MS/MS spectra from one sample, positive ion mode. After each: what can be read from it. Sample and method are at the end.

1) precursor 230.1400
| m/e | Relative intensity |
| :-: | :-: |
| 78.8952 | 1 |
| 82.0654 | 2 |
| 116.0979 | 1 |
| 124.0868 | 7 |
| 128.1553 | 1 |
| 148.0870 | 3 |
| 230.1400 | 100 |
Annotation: Fragment formulas: 148.0870 C8H10N3+, 124.0868 C6H10N3+, 82.0654 C5H8N+. Composition C12H16N5+; not identified further. Confidence 0.91. Observed at 205 s.

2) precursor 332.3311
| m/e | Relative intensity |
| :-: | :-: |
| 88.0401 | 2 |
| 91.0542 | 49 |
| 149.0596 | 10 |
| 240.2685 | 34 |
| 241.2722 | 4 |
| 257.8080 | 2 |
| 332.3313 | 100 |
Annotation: Composition C23H42N+; not identified further. Confidence 1.00. Observed at 167 s.

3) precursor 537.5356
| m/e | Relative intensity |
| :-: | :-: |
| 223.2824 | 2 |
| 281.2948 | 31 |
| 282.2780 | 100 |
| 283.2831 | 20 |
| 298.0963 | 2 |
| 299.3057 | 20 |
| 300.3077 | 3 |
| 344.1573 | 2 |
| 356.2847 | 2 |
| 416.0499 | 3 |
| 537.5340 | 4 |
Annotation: Fragments: 282.2780 C18H36NO+, 281.2948 C18H37N2+. Ion C34H69N2O2+, likely [M+H]+ of C34H68N2O2; structure open. Likely class: Fatty Acyls. Confidence 1.00. Observed at 131 s.
Chance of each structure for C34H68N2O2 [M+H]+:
N-[2-(hexadecanoylamino)ethyl]hexadecanamide, CCCCCCCCCCCCCCCC(=O)NCCNC(=O)CCCCCCCCCCCCCCC: 61%
not listed: 39%

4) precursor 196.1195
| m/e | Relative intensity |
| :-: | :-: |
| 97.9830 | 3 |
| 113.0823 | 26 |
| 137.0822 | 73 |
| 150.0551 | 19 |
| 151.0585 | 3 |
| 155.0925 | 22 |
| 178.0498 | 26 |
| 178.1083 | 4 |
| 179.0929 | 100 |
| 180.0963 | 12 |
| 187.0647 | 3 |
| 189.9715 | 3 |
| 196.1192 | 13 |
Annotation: Ion C8H14N5O+, likely [M+H]+ of C8H13N5O; structure open. Confidence 0.75. Observed at 5 s.

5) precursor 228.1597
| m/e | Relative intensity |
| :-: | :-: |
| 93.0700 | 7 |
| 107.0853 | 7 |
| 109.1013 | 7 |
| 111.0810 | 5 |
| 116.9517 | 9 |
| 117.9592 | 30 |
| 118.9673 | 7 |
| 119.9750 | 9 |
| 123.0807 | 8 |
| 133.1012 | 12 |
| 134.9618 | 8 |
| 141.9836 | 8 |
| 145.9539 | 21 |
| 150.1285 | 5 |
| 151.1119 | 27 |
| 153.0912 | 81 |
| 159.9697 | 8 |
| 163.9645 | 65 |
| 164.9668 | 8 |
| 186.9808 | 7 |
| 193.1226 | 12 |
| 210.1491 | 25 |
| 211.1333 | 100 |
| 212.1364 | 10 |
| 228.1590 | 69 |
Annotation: Composition C12H22NO3+; not identified further. Confidence 0.99. Observed at 36 s.

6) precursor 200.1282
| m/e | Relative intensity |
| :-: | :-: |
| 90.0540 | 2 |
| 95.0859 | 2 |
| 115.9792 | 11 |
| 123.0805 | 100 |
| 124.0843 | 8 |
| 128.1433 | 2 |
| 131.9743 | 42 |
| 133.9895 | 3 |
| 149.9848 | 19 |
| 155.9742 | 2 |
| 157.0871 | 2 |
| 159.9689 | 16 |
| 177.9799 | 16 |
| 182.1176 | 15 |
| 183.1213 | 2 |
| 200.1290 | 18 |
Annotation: Assigned ions: 182.1176 C10H16NO2+, 123.0805 C8H11O+. Composition C10H18NO3+; not identified further. Confidence 0.98. Observed at 36 s.

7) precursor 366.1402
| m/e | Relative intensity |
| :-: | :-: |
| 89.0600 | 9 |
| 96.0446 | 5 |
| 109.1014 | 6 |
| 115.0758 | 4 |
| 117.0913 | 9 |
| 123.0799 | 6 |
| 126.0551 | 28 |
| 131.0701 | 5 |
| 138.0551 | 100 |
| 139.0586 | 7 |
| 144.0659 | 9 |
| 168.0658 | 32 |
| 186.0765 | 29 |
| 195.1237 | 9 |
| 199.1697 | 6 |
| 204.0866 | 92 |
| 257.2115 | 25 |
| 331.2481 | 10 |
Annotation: Assigned ions: 204.0866 C8H14NO5+, 186.0765 C8H12NO4+, 168.0658 C8H10NO3+, 138.0551 C7H8NO2+, 126.0551 C6H8NO2+, 89.0600 C4H9O2+. [M+H-H2O]+ of C14H25NO11: Gal.beta.1-4GlcNAc, CC(=O)NC1C(O)OC(CO)C(OC2OC(CO)C(O)C(O)C2O)C1O, or an isomer much like it. Confidence 0.95. Observed at 33 s.
Chance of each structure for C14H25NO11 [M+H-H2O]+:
Glycan Lacto-N-biose, CC(=O)NC1C(O)OC(CO)C(O)C1OC1OC(CO)C(O)C(O)C1O: 6%
Gal.beta.1-4GlcNAc, CC(=O)NC1C(O)OC(CO)C(OC2OC(CO)C(O)C(O)C2O)C1O: 4%
not listed: 90%

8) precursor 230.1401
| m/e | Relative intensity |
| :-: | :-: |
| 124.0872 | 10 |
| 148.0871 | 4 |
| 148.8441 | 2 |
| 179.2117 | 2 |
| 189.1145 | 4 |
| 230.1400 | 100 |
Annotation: Peaks explained: 148.0871 C8H10N3+, 124.0872 C6H10N3+. Composition C12H16N5+; not identified further. Confidence 0.93. Observed at 66 s.

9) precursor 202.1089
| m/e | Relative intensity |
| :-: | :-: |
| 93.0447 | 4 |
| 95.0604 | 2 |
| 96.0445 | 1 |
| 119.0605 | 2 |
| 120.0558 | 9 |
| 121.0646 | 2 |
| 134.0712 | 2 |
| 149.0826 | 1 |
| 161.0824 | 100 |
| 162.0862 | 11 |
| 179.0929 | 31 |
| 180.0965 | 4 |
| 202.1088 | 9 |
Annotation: Peaks explained: 161.0824 C8H9N4+, 120.0558 C6H6N3+. Composition C10H12N5+; not identified further. Confidence 1.00. Observed at 3 s.

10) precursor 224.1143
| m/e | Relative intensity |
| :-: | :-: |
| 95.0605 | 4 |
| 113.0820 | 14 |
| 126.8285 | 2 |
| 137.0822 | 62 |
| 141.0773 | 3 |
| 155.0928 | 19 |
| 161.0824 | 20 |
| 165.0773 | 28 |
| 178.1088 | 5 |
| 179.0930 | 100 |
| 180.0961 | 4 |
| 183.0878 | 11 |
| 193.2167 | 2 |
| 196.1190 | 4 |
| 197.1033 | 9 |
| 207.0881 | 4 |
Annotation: Composition C9H14N5O2+; not identified further. Confidence 0.99. Observed at 4 s.

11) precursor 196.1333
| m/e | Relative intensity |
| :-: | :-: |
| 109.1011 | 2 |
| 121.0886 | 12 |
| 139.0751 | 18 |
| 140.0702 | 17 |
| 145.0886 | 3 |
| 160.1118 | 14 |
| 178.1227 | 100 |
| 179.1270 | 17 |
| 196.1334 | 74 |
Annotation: Composition C11H18NO2+; not identified further. Confidence 1.00. Observed at 211 s.

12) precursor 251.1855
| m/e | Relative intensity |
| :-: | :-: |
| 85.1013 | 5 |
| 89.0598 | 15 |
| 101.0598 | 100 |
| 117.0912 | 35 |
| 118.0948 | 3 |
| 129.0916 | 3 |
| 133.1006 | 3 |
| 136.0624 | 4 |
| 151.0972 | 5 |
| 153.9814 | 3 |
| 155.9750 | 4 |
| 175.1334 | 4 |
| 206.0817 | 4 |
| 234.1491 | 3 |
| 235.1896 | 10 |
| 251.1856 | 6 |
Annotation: Fragment formulas: 117.0912 C6H13O2+, 101.0598 C5H9O2+. Composition C12H27O5+; not identified further. Likely class: Organooxygen compounds. Confidence 0.99. Observed at 33 s.

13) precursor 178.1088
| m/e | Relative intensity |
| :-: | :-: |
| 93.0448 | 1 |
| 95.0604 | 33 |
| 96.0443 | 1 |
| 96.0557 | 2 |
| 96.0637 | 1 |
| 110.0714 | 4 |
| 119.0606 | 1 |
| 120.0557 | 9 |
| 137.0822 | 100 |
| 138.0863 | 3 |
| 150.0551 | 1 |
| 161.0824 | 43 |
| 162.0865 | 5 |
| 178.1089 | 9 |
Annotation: Fragment formulas: 161.0824 C8H9N4+, 137.0822 C6H9N4+, 120.0557 C6H6N3+, 95.0604 C5H7N2+. Composition C8H12N5+; not identified further. Confidence 1.00. Observed at 18 s.

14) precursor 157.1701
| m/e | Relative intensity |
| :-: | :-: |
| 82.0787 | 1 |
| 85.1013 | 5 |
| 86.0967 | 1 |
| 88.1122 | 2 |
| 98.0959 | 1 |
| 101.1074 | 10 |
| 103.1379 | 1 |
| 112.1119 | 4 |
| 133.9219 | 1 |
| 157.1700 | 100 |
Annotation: Ion C9H21N2+, likely [M+H]+ of C9H20N2; structure open. Confidence 0.81. Observed at 219 s.

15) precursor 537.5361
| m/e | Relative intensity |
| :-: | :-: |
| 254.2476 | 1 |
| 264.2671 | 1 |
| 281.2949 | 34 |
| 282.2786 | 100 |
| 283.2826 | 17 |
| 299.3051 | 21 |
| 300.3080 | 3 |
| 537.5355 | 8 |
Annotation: Ion C34H69N2O2+, likely [M+H]+ of C34H68N2O2; structure open. Confidence 1.00. Observed at 32 s.
Chance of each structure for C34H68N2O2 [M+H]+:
N-[2-(hexadecanoylamino)ethyl]hexadecanamide, CCCCCCCCCCCCCCCC(=O)NCCNC(=O)CCCCCCCCCCCCCCC: 61%
not listed: 39%

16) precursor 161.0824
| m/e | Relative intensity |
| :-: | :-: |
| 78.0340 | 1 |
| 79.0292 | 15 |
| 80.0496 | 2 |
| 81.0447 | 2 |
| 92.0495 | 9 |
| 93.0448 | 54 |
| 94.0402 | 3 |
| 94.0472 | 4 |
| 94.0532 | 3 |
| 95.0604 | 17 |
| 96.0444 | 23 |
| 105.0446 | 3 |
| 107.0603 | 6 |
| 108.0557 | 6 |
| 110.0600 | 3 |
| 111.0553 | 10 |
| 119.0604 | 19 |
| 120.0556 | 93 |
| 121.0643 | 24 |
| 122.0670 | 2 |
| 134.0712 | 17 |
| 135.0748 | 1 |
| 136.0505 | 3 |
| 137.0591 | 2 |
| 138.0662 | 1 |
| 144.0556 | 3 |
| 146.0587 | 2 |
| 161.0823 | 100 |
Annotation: Composition C8H9N4+; not identified further. Confidence 1.00. Observed at 18 s.

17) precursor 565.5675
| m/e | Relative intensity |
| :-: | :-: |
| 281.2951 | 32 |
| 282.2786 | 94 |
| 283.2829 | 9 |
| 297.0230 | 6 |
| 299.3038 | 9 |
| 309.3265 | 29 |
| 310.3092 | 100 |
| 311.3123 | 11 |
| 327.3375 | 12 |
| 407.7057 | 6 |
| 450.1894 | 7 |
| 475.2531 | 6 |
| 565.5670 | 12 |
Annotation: Ion C36H73N2O2+, likely [M+H]+ of C36H72N2O2; structure open. Confidence 0.99. Observed at 176 s.
Chance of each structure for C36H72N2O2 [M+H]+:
N-[2-(hexadecanoylamino)ethyl]octadecanamide, CCCCCCCCCCCCCCCCCC(=O)NCCNC(=O)CCCCCCCCCCCCCCC: 56%
not listed: 44%

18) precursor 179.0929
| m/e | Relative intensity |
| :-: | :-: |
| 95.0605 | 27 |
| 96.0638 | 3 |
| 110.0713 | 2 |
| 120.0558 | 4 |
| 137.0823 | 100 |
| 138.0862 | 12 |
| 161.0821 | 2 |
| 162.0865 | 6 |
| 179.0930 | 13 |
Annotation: Composition C8H11N4O+; not identified further. Confidence 1.00. Observed at 3 s.

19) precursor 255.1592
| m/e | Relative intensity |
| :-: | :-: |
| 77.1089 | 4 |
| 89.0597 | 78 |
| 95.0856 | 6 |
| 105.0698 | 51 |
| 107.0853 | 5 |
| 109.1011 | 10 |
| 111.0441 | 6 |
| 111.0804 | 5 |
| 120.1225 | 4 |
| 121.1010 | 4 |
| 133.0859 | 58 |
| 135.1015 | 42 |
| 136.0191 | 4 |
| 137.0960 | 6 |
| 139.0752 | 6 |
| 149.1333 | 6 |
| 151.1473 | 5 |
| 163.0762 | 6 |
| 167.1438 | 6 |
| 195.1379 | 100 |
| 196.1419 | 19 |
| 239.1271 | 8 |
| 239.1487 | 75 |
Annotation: Fragments: 239.1271 C13H19O4+, 195.1379 C12H19O2+, 137.0960 C9H13O+, 135.1015 C6H15O3+, 109.1011 C8H13+, 105.0698 C8H9+. Ion C14H23O4+, likely [M+H]+ of C14H22O4; structure open. Confidence 0.91. Observed at 30 s.

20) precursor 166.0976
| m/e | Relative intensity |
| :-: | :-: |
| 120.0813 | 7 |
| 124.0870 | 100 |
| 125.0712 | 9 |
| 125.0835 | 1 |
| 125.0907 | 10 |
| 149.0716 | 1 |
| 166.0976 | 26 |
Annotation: Fragments: 125.0712 C6H9N2O+, 124.0870 C6H10N3+. Ion C8H12N3O+, likely [M+H]+ of C8H11N3O; structure open. Confidence 1.00. Observed at 63 s.
Chance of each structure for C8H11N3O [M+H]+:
N-(4,6-dimethylpyrimidin-2-yl)acetamide, CC(=O)Nc1nc(C)cc(C)n1: 5%
N-(2,5-dimethylpyrimidin-4-yl)acetamide, CC(=O)Nc1nc(C)ncc1C (in silico): 5%
not listed: 90%

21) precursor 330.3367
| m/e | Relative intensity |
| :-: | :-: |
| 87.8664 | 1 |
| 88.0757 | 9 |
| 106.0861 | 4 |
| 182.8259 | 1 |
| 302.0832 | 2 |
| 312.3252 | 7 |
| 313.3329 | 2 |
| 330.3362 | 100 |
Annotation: Composition C20H44NO2+; not identified further. Confidence 1.00. Observed at 215 s.

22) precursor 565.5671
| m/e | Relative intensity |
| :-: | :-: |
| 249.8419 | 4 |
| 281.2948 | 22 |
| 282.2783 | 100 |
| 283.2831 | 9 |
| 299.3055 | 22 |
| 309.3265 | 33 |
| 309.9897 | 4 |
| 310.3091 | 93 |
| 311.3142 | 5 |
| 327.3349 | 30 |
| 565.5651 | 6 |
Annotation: Ion C36H73N2O2+, likely [M+H]+ of C36H72N2O2; structure open. Likely class: Fatty Acyls. Confidence 0.99. Observed at 84 s.
Chance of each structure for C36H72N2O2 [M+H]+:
N-[2-(hexadecanoylamino)ethyl]octadecanamide, CCCCCCCCCCCCCCCCCC(=O)NCCNC(=O)CCCCCCCCCCCCCCC: 56%
not listed: 44%

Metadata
Acquired on: Q Exactive
Study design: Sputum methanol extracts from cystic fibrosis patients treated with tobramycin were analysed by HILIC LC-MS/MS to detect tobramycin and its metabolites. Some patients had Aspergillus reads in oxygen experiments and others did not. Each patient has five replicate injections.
Sample: method: HILIC positive DDA Q Exactive; run type: blank
Data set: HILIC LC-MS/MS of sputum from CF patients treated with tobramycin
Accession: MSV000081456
